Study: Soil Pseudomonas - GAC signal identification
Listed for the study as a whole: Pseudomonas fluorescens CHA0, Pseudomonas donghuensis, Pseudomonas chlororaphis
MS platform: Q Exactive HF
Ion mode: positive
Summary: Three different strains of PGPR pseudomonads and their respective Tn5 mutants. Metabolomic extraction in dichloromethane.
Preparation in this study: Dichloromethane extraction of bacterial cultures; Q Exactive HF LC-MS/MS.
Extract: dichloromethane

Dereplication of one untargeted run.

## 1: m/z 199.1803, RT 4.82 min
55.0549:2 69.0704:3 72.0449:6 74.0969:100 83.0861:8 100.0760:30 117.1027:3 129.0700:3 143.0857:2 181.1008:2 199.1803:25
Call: Ion C11H23N2O+, likely [M+H]+ of C11H22N2O; structure open.
Ranked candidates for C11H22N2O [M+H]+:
- 3-cyclohexyl-1,1-diethylurea, CCN(CC)C(=O)NC1CCCCC1 0.20
- none of these 0.80

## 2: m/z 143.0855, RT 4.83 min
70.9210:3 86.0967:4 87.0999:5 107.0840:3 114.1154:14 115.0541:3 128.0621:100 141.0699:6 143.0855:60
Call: The ion is C11H11+.

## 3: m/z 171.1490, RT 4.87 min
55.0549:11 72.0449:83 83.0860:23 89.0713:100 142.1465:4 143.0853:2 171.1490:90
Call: Ion C9H19N2O+, likely [M+H]+ of C9H18N2O; structure open.
Ranked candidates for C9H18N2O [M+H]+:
- 3-Cyclohexyl-1,1-dimethylurea, CN(C)C(=O)NC1CCCCC1 0.28
- none of these 0.72

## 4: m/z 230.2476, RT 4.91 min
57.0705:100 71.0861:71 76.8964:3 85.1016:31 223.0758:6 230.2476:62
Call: The ion is C14H32NO+.

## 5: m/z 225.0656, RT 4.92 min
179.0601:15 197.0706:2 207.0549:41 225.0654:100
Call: The ion is C13H9N2O2+.

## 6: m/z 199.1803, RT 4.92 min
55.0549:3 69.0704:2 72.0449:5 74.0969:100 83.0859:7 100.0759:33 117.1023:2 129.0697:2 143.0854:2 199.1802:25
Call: Ion C11H23N2O+, likely [M+H]+ of C11H22N2O; structure open. Likely class: Organic carbonic acids and derivatives.
Ranked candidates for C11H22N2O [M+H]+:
- 3-cyclohexyl-1,1-diethylurea, CCN(CC)C(=O)NC1CCCCC1 0.20
- none of these 0.80

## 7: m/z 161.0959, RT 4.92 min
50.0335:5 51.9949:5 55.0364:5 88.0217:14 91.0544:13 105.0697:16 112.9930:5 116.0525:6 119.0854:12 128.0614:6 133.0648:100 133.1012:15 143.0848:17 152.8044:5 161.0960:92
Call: The ion is C11H13O+.
Ranked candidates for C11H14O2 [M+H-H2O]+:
- 3-(4-ethylphenyl)propanoic Acid, CCc1ccc(CCC(=O)O)cc1 0.11
- Ethyl 3-phenylpropionate, CCOC(=O)CCc1ccccc1 0.06
- none of these 0.83

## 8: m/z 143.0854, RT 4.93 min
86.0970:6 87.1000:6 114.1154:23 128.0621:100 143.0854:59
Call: The ion is C11H11+.

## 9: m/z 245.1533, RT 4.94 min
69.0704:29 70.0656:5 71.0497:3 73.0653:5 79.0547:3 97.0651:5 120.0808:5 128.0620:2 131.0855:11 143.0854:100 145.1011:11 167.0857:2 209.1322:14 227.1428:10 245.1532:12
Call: The ion is C16H21O2+.

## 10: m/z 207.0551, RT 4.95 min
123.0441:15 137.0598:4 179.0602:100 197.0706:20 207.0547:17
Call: Best structure, with high confidence: phenazine-1-carboxylic acid, O=C(O)c1cccc2nc3ccccc3nc12 (C13H8N2O2, [M+H-H2O]+).
Ranked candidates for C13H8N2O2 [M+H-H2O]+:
- phenazine-1-carboxylic acid, O=C(O)c1cccc2nc3ccccc3nc12 0.95
- none of these 0.05

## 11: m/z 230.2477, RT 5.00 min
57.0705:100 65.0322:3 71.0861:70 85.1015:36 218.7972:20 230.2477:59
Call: The ion is C14H32NO+.

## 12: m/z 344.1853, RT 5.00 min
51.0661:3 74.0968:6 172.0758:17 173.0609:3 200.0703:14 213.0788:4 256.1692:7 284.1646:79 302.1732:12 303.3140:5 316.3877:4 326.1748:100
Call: The ion is C20H26NO4+.

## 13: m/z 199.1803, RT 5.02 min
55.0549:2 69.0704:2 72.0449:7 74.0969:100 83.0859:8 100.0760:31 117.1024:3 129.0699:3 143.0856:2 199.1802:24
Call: Ion C11H23N2O+, likely [M+H]+ of C11H22N2O; structure open.
Ranked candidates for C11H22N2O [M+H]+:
- 3-cyclohexyl-1,1-diethylurea, CCN(CC)C(=O)NC1CCCCC1 0.20
- none of these 0.80

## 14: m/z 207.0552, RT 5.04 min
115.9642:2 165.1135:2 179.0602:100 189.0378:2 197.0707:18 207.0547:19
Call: Best structure, with high confidence: phenazine-1-carboxylic acid, O=C(O)c1cccc2nc3ccccc3nc12 (C13H8N2O2, [M+H-H2O]+).
Ranked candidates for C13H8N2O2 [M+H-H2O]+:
- phenazine-1-carboxylic acid, O=C(O)c1cccc2nc3ccccc3nc12 0.96
- none of these 0.04

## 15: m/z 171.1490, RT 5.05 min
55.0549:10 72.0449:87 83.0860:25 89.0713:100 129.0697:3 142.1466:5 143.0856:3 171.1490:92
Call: Ion C9H19N2O+, likely [M+H]+ of C9H18N2O; structure open.
Ranked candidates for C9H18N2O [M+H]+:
- 3-Cyclohexyl-1,1-dimethylurea, CN(C)C(=O)NC1CCCCC1 0.28
- none of these 0.72

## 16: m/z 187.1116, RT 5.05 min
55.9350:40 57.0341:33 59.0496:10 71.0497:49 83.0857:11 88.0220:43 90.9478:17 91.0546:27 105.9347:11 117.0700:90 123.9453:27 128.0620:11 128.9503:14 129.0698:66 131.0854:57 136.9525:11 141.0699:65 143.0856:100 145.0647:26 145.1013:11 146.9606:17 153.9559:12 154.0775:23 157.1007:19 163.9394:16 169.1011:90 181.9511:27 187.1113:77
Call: The ion is C13H15O+.

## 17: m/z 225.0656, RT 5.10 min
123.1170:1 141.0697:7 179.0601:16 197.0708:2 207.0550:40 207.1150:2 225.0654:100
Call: The ion is C13H9N2O2+.

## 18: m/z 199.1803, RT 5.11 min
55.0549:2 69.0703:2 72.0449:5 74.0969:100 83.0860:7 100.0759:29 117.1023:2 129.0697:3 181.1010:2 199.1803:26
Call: Ion C11H23N2O+, likely [M+H]+ of C11H22N2O; structure open.
Ranked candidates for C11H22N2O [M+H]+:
- 3-cyclohexyl-1,1-diethylurea, CCN(CC)C(=O)NC1CCCCC1 0.20
- none of these 0.80

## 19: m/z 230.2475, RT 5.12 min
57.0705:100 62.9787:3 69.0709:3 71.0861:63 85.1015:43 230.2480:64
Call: The ion is C14H32NO+.

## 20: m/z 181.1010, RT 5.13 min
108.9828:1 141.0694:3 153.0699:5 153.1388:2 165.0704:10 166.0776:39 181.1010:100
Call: The ion is C14H13+.

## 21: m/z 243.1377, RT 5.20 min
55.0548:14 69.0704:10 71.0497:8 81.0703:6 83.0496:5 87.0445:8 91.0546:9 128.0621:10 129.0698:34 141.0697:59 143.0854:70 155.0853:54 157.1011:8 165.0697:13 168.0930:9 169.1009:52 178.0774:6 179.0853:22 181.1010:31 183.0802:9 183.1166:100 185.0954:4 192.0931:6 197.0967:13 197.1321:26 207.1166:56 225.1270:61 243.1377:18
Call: The ion is C16H19O2+.
Ranked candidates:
- 6-[2-[(E)-3-hydroxybut-1-enyl]phenyl]hex-5-enoic acid, CC(O)C=Cc1ccccc1C=CCCCC(=O)O as [M+H-H2O]+ 0.21
- O=C1CCC2(O1)C1CCC2Cc2ccccc2C1 as [M+H]+ 0.04
- O=C(O)CCC1(O)C2CCC1Cc1ccccc1C2 as [M+H-H2O]+ 0.03
- none of these 0.72

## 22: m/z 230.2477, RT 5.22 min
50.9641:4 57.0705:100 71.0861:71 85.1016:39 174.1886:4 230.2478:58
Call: The ion is C14H32NO+.
